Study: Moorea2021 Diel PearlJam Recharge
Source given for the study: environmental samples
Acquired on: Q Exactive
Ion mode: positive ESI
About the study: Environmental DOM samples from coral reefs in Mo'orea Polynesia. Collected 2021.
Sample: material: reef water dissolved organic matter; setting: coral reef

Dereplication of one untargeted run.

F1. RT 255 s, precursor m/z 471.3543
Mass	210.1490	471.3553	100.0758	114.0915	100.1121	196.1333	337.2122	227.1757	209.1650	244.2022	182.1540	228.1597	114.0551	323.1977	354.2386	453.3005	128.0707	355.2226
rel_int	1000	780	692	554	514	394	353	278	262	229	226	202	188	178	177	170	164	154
annotation	C12H20NO2+	C24H47N4O5+ (precursor)	C5H10NO+	C6H12NO+	C6H14N+	C11H18NO2+	-	C12H23N2O2+	C12H21N2O+	C12H26N3O2+	C11H20NO+	C12H22NO3+	C5H8NO2+	-	C18H32N3O4+	-	C6H10NO2+	C18H31N2O5+
Assignment: Likely formula C24H46N4O5 ([M+H]+, ion C24H47N4O5+).

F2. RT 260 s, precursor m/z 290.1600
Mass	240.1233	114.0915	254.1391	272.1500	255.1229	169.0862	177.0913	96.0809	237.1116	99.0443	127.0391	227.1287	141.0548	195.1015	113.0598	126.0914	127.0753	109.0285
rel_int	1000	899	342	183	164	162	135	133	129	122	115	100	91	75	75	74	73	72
annotation	C12H18NO4+ loss of CH6O2	C6H12NO+	C13H20NO4+ loss of 2 H2O	C13H22NO5+ loss of H2O	C13H19O5+ loss of H2O + NH3	C9H13O3+	C11H13O2+	C6H10N+	C13H17O4+ loss of 2 H2O + NH3	C5H7O2+	C6H7O3+	C12H19O4+ loss of CH5NO2	C7H9O3+	C11H15O3+ loss of C2H9NO3	C6H9O2+	C7H12NO+	C7H11O2+	C6H5O2+
Assignment: The ion is C13H24NO6+.

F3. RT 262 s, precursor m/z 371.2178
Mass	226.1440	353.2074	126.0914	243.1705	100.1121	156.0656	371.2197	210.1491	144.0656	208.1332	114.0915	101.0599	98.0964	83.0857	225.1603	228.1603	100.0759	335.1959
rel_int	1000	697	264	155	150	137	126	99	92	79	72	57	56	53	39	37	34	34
annotation	C12H20NO3+	C18H29N2O5+ loss of H2O	C7H12NO+	C12H23N2O3+	C6H14N+	C7H10NO3+	C18H31N2O6+ (precursor)	C12H20NO2+	C6H10NO3+	C12H18NO2+	C6H12NO+	C5H9O2+	C6H12N+	C6H11+	-	-	-	-
Assignment: Likely formula C18H30N2O6 ([M+H]+, ion C18H31N2O6+).

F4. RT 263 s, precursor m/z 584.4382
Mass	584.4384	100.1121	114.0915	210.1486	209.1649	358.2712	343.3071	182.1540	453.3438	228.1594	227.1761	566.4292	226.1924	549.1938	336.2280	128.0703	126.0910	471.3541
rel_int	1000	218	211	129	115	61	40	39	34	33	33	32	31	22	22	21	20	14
annotation	C30H58N5O6+ (precursor)	C6H14N+	C6H12NO+	C12H20NO2+	C12H21N2O+	C18H36N3O4+	C18H39N4O2+	C11H20NO+	C24H45N4O4+	C12H22NO3+	C12H23N2O2+	C30H56N5O5+ loss of H2O	C12H24N3O+	-	C18H30N3O3+	C6H10NO2+	C7H12NO+	C24H47N4O5+
Assignment: Likely formula C30H57N5O6 ([M+H]+, ion C30H58N5O6+).

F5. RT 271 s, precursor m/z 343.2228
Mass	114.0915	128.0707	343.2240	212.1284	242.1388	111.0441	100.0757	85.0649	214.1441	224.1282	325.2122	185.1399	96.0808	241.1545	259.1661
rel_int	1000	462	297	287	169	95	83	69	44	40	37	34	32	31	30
annotation	C6H12NO+	C6H10NO2+	C17H31N2O5+ (precursor)	C11H18NO3+	C12H20NO4+	C6H7O2+	C5H10NO+	C5H9O+	C11H20NO3+	-	-	-	-	-	-
Assignment: Likely formula C17H30N2O5 ([M+H]+, ion C17H31N2O5+).

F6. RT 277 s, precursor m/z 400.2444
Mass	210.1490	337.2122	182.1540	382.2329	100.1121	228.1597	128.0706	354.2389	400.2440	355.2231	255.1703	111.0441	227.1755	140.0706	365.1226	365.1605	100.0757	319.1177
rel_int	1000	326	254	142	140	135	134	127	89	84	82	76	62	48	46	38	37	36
annotation	C12H20NO2+	C18H29N2O4+ loss of CH5NO2	C11H20NO+	C19H32N3O5+ loss of H2O	C6H14N+	C12H22NO3+	C6H10NO2+	C18H32N3O4+ loss of CH2O2	C19H34N3O6+ (precursor)	C18H31N2O5+ loss of CH3NO	C13H23N2O3+	C6H7O2+	C12H23N2O2+	C7H10NO2+	-	-	-	-
Assignment: Likely formula C19H33N3O6 ([M+H]+, ion C19H34N3O6+).

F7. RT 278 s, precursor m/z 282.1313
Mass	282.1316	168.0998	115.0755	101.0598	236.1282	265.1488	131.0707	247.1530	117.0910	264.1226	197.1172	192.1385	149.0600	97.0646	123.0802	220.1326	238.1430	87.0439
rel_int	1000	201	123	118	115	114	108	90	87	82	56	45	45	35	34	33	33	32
annotation	C12H21NNaO5+ (precursor)	C7H15NNaO2+	C6H11O2+	C5H9O2+	-	-	C6H11O3+	-	C6H13O2+	-	C11H17O3+ loss of CH4NNaO2	-	C9H9O2+	C6H9O+	C8H11O+	-	-	C4H7O2+
Assignment: Likely formula C12H21NO5 ([M+Na]+, ion C12H21NNaO5+). Class: Fatty Acyls. This ion alone may not settle the call.

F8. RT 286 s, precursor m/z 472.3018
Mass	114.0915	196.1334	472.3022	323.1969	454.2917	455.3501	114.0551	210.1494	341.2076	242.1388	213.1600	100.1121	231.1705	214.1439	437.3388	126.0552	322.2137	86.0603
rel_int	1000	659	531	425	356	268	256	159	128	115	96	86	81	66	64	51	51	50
annotation	C6H12NO+	C11H18NO2+	C23H42N3O7+ (precursor)	C17H27N2O4+	C23H40N3O6+ loss of H2O	-	C5H8NO2+	C12H20NO2+	C17H29N2O5+	C12H20NO4+	C11H21N2O2+	C6H14N+	C11H23N2O3+	C11H20NO3+	-	C6H8NO2+	C17H28N3O3+	C4H8NO+
Assignment: Likely formula C23H41N3O7 ([M+H]+, ion C23H42N3O7+).
